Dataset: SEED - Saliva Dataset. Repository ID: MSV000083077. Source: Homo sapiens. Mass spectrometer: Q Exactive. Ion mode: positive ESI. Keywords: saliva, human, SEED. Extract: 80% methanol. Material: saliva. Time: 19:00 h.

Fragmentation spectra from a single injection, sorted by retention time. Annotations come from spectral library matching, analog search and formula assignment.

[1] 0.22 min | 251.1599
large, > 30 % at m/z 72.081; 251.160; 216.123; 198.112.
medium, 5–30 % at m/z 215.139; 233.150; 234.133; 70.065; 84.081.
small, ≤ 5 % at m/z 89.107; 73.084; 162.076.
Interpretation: Likely formula C10H22N2O5 ([M+H]+, ion C10H23N2O5+).
Assigned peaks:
- 70.065 C4H8N+
- 72.081 C4H10N+
- 84.081 C5H10N+
- 89.107 C4H13N2+
- 198.112 C10H16NO3+ (2 H2O + NH3 lost)
- 215.139 C10H19N2O3+ (2 H2O lost)
- 216.123 C10H18NO4+ (H2O + NH3 lost)
- 233.150 C10H21N2O4+ (H2O lost)
- 234.133 C10H20NO5+ (NH3 lost)
- 251.160 C10H23N2O5+ (precursor)
Ranked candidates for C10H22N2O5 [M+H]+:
- NCCCCNCC(=O)C(O)C(O)C(O)CO (in silico) 0.05
- NCCCCNC1C(O)OC(CO)C(O)C1O (in silico) 0.04
- NCCCCNCC1(O)OC(CO)C(O)C1O (in silico) 0.04
- NCCCCNC(C=O)C(O)C(O)C(O)CO (in silico) 0.03
- not listed 0.84

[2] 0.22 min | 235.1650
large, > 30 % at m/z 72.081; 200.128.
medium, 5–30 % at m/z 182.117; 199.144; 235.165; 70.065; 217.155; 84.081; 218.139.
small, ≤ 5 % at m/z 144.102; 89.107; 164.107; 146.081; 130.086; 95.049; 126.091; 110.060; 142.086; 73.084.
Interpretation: Likely formula C10H22N2O4 ([M+H]+, ion C10H23N2O4+). Likely class: Organooxygen compounds.
Assigned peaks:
- 70.065 C4H8N+
- 72.081 C4H10N+
- 84.081 C5H10N+
- 144.102 C7H14NO2+ (C3H9NO2 lost)
- 182.117 C10H16NO2+ (2 H2O + NH3 lost)
- 199.144 C10H19N2O2+ (2 H2O lost)
- 200.128 C10H18NO3+ (H2O + NH3 lost)
- 217.155 C10H21N2O3+ (H2O lost)
- 218.139 C10H20NO4+ (NH3 lost)
- 235.165 C10H23N2O4+ (precursor)
Ranked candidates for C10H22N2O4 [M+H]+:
- CC(O)C(O)C(O)C(=O)CNCCCCN (in silico) 0.06
- CC1OC(O)C(NCCCCN)C(O)C1O (in silico) 0.06
- CC1OC(NCCCCN)C(O)C(O)C1O (in silico) 0.03
- not listed 0.85

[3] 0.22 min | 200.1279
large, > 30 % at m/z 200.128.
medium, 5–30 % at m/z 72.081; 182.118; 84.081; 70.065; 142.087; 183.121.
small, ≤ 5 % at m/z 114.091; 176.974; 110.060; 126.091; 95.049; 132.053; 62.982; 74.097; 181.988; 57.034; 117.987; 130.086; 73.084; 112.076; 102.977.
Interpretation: Ion formula C10H18NO3+; adduct and structure open. May be an in-source fragment.
Assigned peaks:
- 57.034 C3H5O+
- 70.065 C4H8N+
- 72.081 C4H10N+
- 74.097 C4H12N+
- 84.081 C5H10N+
- 95.049 C6H7O+
- 110.060 C6H8NO+ (C4H10O2 lost)
- 112.076 C6H10NO+ (C4H8O2 lost)
- 114.091 C6H12NO+ (C4H6O2 lost)
- 126.091 C7H12NO+ (C3H6O2 lost)
- 130.086 C6H12NO2+ (C4H6O lost)
- 142.087 C7H12NO2+ (C3H6O lost)
- 182.118 C10H16NO2+ (H2O lost)
- 200.128 C10H18NO3+ (precursor)

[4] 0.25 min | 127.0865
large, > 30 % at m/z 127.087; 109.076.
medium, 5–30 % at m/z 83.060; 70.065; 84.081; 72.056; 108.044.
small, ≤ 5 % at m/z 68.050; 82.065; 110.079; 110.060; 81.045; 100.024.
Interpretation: Likely formula C6H10N2O ([M+H]+, ion C6H11N2O+).
Assigned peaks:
- 68.050 C4H6N+ (C2H5NO lost)
- 70.065 C4H8N+ (C2H3NO lost)
- 82.065 C5H8N+ (CH3NO lost)
- 83.060 C4H7N2+ (C2H4O lost)
- 84.081 C5H10N+ (HNCO lost)
- 109.076 C6H9N2+ (H2O lost)
- 127.087 C6H11N2O+ (precursor)

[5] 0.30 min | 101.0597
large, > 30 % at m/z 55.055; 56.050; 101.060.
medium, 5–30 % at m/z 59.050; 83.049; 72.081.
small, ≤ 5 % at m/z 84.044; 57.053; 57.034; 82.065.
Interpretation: Likely formula C5H8O2 ([M+H]+, ion C5H9O2+).
Assigned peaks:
- 55.055 C4H7+ (CH2O2 lost)
- 59.050 C3H7O+ (C2H2O lost)
- 83.049 C5H7O+ (H2O lost)
- 101.060 C5H9O2+ (precursor)
Ranked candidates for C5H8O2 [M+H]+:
- 5-valerolactone, O=C1CCCCO1 0.49
- 4-pentenoic acid, C=CCCC(=O)O 0.05
- Gamma-Valerolactone, CC1CCC(=O)O1 0.05
- Glutaraldehyde, O=CCCCC=O 0.03
- not listed 0.38

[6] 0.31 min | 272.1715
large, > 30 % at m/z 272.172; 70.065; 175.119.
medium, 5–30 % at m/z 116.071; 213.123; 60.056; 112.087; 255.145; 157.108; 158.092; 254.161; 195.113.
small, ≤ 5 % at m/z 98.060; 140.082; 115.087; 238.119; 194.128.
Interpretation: Likely formula C11H21N5O3 ([M+H]+, ion C11H22N5O3+). Likely class: Carboxylic acids and derivatives.
Assigned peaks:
- 70.065 C4H8N+
- 98.060 C5H8NO+
- 112.087 C5H10N3+
- 116.071 C5H10NO2+
- 140.082 C6H10N3O+
- 157.108 C6H13N4O+
- 158.092 C6H12N3O2+
- 175.119 C6H15N4O2+ (C5H7NO lost)
- 195.113 C10H15N2O2+ (CH7N3O lost)
- 213.123 C10H17N2O3+ (CH5N3 lost)
- 254.161 C11H20N5O2+ (H2O lost)
- 255.145 C11H19N4O3+ (NH3 lost)
- 272.172 C11H22N5O3+ (precursor)
Ranked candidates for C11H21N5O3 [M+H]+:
- NC(N)=NCCCC(N)C(=O)N1CCCC1C(=O)O 0.40
- Prolylarginine, N=C(N)NCCCC(NC(=O)C1CCCN1)C(=O)O 0.07
- not listed 0.53

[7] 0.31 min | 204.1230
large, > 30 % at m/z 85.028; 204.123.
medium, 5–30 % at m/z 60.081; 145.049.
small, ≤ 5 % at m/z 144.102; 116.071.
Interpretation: Ion formula C9H18NO4+; adduct and structure open.
Assigned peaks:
- 60.081 C3H10N+
- 85.028 C4H5O2+
- 145.049 C6H9O4+ (C3H9N lost)
- 204.123 C9H18NO4+ (precursor)

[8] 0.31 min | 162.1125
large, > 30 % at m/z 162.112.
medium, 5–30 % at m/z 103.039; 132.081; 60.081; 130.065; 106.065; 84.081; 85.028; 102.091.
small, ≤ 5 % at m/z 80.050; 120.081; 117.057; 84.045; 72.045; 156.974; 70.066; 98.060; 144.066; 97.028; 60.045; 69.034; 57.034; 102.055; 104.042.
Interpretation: Ion formula C7H16NO3+; adduct and structure open.
Assigned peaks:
- 60.081 C3H10N+
- 72.045 C3H6NO+ (C4H10O2 lost)
- 80.050 C5H6N+ (C2H10O3 lost)
- 84.045 C4H6NO+ (C3H10O2 lost)
- 84.081 C5H10N+ (C2H6O3 lost)
- 85.028 C4H5O2+ (C3H11NO lost)
- 102.091 C5H12NO+ (C2H4O2 lost)
- 103.039 C4H7O3+ (C3H9N lost)
- 162.112 C7H16NO3+ (precursor)

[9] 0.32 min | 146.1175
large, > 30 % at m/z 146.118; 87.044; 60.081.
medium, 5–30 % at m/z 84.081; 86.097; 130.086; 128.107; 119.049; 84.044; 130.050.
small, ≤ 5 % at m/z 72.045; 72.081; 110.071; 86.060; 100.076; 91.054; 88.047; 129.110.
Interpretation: Ion formula C7H16NO2+; adduct and structure open.
Assigned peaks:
- 60.081 C3H10N+ (C4H6O2 lost)
- 72.045 C3H6NO+ (C4H10O lost)
- 84.044 C4H6NO+ (C3H10O lost)
- 84.081 C5H10N+ (C2H6O2 lost)
- 86.097 C5H12N+ (C2H4O2 lost)
- 87.044 C4H7O2+ (C3H9N lost)
- 128.107 C7H14NO+ (H2O lost)
- 130.086 C6H12NO2+ (CH4 lost)
- 146.118 C7H16NO2+ (precursor)

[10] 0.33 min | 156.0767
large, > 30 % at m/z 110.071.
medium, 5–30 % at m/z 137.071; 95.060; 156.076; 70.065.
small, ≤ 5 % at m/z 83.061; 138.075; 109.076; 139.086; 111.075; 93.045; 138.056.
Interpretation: [M+H]+ of C6H9N3O2. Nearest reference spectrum histidine, NC(Cc1cnc[nH]1)C(=O)O; the fit is partial, so an isomer is as likely.
Assigned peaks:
- 83.061 C4H7N2+ (C2H3NO2 lost)
- 93.045 C5H5N2+ (CH5NO2 lost)
- 95.060 C5H7N2+ (CH3NO2 lost)
- 110.071 C5H8N3+ (CH2O2 lost)
- 156.076 C6H10N3O2+ (precursor)

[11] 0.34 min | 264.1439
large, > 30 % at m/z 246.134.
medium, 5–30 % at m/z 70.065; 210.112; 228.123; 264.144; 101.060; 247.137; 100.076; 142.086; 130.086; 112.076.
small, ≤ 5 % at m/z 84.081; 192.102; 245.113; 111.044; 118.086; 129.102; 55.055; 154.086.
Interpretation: Level 3: related to the [M+H]+ ion of a known compound, CC(CO)NC(C=O)C(O)C(O)C(O)CO, with +C2H2 (+26.0157 Da). Formula C11H21NO6, [M+H]+. The formula is firmer than the structure.
Assigned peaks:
- 84.081 C5H10N+
- 100.076 C5H10NO+
- 111.044 C6H7O2+
- 112.076 C6H10NO+
- 118.086 C5H12NO2+
- 130.086 C6H12NO2+
- 142.086 C7H12NO2+
- 154.086 C8H12NO2+
- 192.102 C11H14NO2+ (H8O4 lost)
- 210.112 C11H16NO3+ (3 H2O lost)
- 228.123 C11H18NO4+ (2 H2O lost)
- 246.134 C11H20NO5+ (H2O lost)
- 264.144 C11H22NO6+ (precursor)

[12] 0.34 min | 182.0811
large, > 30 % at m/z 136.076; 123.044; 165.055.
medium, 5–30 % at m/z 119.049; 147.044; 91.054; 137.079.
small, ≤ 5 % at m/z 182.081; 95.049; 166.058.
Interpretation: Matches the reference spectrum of Tyrosine. Formula C9H11NO3, ion [M+H]+, structure NC(Cc1ccc(O)cc1)C(=O)O.
Assigned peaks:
- 91.054 C7H7+ (C2H5NO3 lost)
- 95.049 C6H7O+ (C3H5NO2 lost)
- 119.049 C8H7O+ (CH5NO2 lost)
- 123.044 C7H7O2+ (C2H5NO lost)
- 136.076 C8H10NO+ (CH2O2 lost)
- 147.044 C9H7O2+ (H2O + NH3 lost)
- 165.055 C9H9O3+ (NH3 lost)
- 182.081 C9H12NO3+ (precursor)

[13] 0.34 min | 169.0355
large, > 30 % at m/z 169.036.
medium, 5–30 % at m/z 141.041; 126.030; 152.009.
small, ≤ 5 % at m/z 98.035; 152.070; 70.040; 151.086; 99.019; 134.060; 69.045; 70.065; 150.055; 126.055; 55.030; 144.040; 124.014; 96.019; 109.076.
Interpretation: [M+H]+, C5H4N4O3, O=c1[nH]c(=O)c2[nH]c(=O)[nH]c2[nH]1, Uric acid [level 2].
Assigned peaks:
- 96.019 C3H2N3O+ (C2H3NO2 lost)
- 98.035 C3H4N3O+ (C2HNO2 lost)
- 99.019 C3H3N2O2+ (C2H2N2O lost)
- 126.030 C4H4N3O2+ (HNCO lost)
- 141.041 C4H5N4O2+ (CO lost)
- 169.036 C5H5N4O3+ (precursor)

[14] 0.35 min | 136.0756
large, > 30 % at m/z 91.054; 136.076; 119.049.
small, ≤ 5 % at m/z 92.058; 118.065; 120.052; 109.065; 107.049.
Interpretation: Ion formula C8H10NO+; adduct and structure open. May be an in-source fragment.
Assigned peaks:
- 91.054 C7H7+ (CH3NO lost)
- 118.065 C8H8N+ (H2O lost)
- 119.049 C8H7O+ (NH3 lost)
- 136.076 C8H10NO+ (precursor)

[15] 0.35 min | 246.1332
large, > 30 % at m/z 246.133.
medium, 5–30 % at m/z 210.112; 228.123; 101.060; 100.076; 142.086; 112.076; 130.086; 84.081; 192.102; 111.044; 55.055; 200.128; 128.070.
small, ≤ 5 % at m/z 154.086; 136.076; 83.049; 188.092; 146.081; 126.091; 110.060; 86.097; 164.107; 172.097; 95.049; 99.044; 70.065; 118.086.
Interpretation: Ion formula C11H20NO5+; adduct and structure open.
Assigned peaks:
- 55.055 C4H7+
- 70.065 C4H8N+
- 83.049 C5H7O+
- 84.081 C5H10N+
- 86.097 C5H12N+
- 95.049 C6H7O+
- 99.044 C5H7O2+
- 100.076 C5H10NO+
- 101.060 C5H9O2+
- 110.060 C6H8NO+
- 111.044 C6H7O2+
- 112.076 C6H10NO+
- 118.086 C5H12NO2+
- 126.091 C7H12NO+
- 128.070 C6H10NO2+
- 130.086 C6H12NO2+
- 136.076 C8H10NO+
- 142.086 C7H12NO2+
- 146.081 C6H12NO3+
- 154.086 C8H12NO2+ (C3H8O3 lost)
- 164.107 C10H14NO+ (CH6O4 lost)
- 172.097 C8H14NO3+ (C3H6O2 lost)
- 188.092 C8H14NO4+ (C3H6O lost)
- 192.102 C11H14NO2+ (3 H2O lost)
- 200.128 C10H18NO3+ (CH2O2 lost)
- 210.112 C11H16NO3+ (2 H2O lost)
- 228.123 C11H18NO4+ (H2O lost)
- 246.133 C11H20NO5+ (precursor)

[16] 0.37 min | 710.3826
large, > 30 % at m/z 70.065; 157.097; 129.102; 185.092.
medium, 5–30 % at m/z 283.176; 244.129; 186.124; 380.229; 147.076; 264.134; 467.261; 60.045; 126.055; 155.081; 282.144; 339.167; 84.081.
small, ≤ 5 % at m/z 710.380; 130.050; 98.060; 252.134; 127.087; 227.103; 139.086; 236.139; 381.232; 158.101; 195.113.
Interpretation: Likely formula C31H51N9O10 ([M+H]+, ion C31H52N9O10+). Likely class: Polypeptides.
Assigned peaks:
- 60.045 C2H6NO+
- 70.065 C4H8N+
- 84.081 C5H10N+
- 126.055 C6H8NO2+
- 129.102 C6H13N2O+
- 147.076 C5H11N2O3+
- 155.081 C7H11N2O2+
- 157.097 C7H13N2O2+
- 185.092 C8H13N2O3+
- 186.124 C8H16N3O2+
- 244.129 C10H18N3O4+
- 264.134 C13H18N3O3+
- 282.144 C13H20N3O4+
- 710.380 C31H52N9O10+ (precursor)
Ranked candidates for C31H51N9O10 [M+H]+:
- NCCCCC(NC(=O)CNC(=O)C1CCCN1C(=O)C1CCCN1C(=O)C(N)CO)C(=O)N1CCCC1C(=O)NC(CCC(N)=O)C(=O)O (in silico) 0.13
- not listed 0.87

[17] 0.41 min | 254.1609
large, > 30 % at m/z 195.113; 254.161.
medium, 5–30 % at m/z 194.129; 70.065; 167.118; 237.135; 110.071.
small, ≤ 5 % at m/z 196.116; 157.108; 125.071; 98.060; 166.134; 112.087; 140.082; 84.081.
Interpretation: Ion formula C11H20N5O2+; adduct and structure open.
Assigned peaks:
- 70.065 C4H8N+
- 110.071 C5H8N3+
- 167.118 C9H15N2O+ (C2H5N3O lost)
- 194.129 C10H16N3O+ (CH4N2O lost)
- 195.113 C10H15N2O2+ (CH5N3 lost)
- 237.135 C11H17N4O2+ (NH3 lost)
- 254.161 C11H20N5O2+ (precursor)

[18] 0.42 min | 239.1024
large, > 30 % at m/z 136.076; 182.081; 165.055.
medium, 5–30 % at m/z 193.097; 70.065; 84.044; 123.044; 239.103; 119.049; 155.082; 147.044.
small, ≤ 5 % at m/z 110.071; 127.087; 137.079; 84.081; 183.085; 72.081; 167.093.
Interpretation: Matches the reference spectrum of Gly-Tyr. Formula C11H14N2O4, ion [M+H]+, structure C(=O)(O)C(Cc1ccc(O)cc1)NC(=O)CN.
Assigned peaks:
- 70.065 C4H8N+
- 72.081 C4H10N+
- 84.081 C5H10N+
- 119.049 C8H7O+
- 123.044 C7H7O2+
- 136.076 C8H10NO+ tyrosine immonium
- 147.044 C9H7O2+ (C2H8N2O2 lost)
- 165.055 C9H9O3+ (piece *C(Cc1ccc(O)cc1)C(=O)O)
- 182.081 C9H12NO3+ (piece *NC(Cc1ccc(O)cc1)C(=O)O)
- 193.097 C10H13N2O2+ (CH2O2 lost)
- 239.103 C11H15N2O4+ (precursor)

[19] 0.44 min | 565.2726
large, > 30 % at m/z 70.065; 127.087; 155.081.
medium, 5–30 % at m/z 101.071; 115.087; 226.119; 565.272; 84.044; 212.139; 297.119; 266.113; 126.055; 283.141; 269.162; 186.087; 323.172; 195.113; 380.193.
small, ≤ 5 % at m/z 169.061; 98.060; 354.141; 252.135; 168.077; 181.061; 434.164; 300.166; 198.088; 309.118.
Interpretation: Likely formula C24H36N8O8 ([M+H]+, ion C24H37N8O8+). Likely class: Carboxylic acids and derivatives.
Assigned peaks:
- 70.065 C4H8N+
- 84.044 C4H6NO+
- 98.060 C5H8NO+
- 101.071 C4H9N2O+
- 115.087 C5H11N2O+
- 126.055 C6H8NO2+
- 127.087 C6H11N2O+
- 155.081 C7H11N2O2+
- 168.077 C7H10N3O2+
- 169.061 C7H9N2O3+
- 186.087 C7H12N3O3+
- 195.113 C10H15N2O2+
- 212.139 C10H18N3O2+
- 226.119 C10H16N3O3+
- 266.113 C12H16N3O4+
- 269.162 C12H21N4O3+
- 297.119 C12H17N4O5+
- 354.141 C14H20N5O6+
- 380.193 C17H26N5O5+
- 565.272 C24H37N8O8+ (precursor)

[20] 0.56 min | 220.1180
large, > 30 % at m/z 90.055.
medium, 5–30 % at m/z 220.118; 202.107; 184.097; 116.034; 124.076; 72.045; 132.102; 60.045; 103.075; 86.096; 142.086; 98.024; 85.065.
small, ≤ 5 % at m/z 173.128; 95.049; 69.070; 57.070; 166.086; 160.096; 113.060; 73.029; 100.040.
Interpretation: pantothenic acid, C9H17NO5, [M+H]+, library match (level 2). SMILES CC(C)(CO)C(O)C(=O)NCCC(=O)O.
Assigned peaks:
- 57.070 C4H9+
- 69.070 C5H9+
- 72.045 C3H6NO+
- 73.029 C3H5O2+
- 85.065 C5H9O+
- 86.096 C5H12N+
- 90.055 C3H8NO2+
- 95.049 C6H7O+
- 98.024 C4H4NO2+
- 100.040 C4H6NO2+
- 103.075 C5H11O2+ (piece *C(O)C(C)(C)CO)
- 113.060 C6H9O2+
- 116.034 C4H6NO3+ (piece *C(=O)NCCC(=O)O)
- 124.076 C7H10NO+ (C2H8O4 lost)
- 142.086 C7H12NO2+ (C2H6O3 lost)
- 160.096 C7H14NO3+ (piece *CNC(=O)C(O)C(C)(C)CO)
- 166.086 C9H12NO2+ (3 H2O lost)
- 184.097 C9H14NO3+ (2 H2O lost)
- 202.107 C9H16NO4+ (H2O lost)
- 220.118 C9H18NO5+ (precursor)

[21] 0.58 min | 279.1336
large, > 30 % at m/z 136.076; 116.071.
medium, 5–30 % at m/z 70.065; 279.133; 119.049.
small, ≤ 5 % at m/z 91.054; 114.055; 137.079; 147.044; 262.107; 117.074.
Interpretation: Level 2: tyrosyl-proline | C14H18N2O4 | [M+H]+ | NC(Cc1ccc(O)cc1)C(=O)N1CCCC1C(=O)O.
Assigned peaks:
- 70.065 C4H8N+ pyrrolinium (proline/pyrrolidine immonium)
- 91.054 C7H7+ benzyl/tropylium
- 114.055 C5H8NO2+ (piece *N1CCCC1C(=O)O)
- 116.071 C5H10NO2+ (piece *N1CCCC1C(=O)O)
- 119.049 C8H7O+
- 136.076 C8H10NO+ tyrosine immonium
- 147.044 C9H7O2+
- 262.107 C14H16NO4+ (NH3 lost)
- 279.133 C14H19N2O4+ (precursor)

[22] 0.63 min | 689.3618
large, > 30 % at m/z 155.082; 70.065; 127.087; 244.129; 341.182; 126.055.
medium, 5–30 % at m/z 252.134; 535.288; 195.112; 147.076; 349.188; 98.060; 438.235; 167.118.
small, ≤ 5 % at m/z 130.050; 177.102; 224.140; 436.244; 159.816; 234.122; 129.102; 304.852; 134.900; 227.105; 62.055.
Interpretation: Likely formula C32H48N8O9 ([M+H]+, ion C32H49N8O9+). Likely class: Polypeptides.
Assigned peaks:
- 70.065 C4H8N+
- 98.060 C5H8NO+
- 126.055 C6H8NO2+
- 127.087 C6H11N2O+
- 130.050 C5H8NO3+
- 147.076 C5H11N2O3+
- 155.082 C7H11N2O2+
- 167.118 C9H15N2O+
- 195.112 C10H15N2O2+
- 244.129 C10H18N3O4+
- 252.134 C12H18N3O3+
- 438.235 C20H32N5O6+
Ranked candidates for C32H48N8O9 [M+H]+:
- NCC(=O)N1CCCC1C(=O)N1CCCC1C(=O)N1CCCC1C(=O)N1CCCC1C(=O)N1CCCC1C(=O)NC(CCC(N)=O)C(=O)O (in silico) 0.22
- not listed 0.78
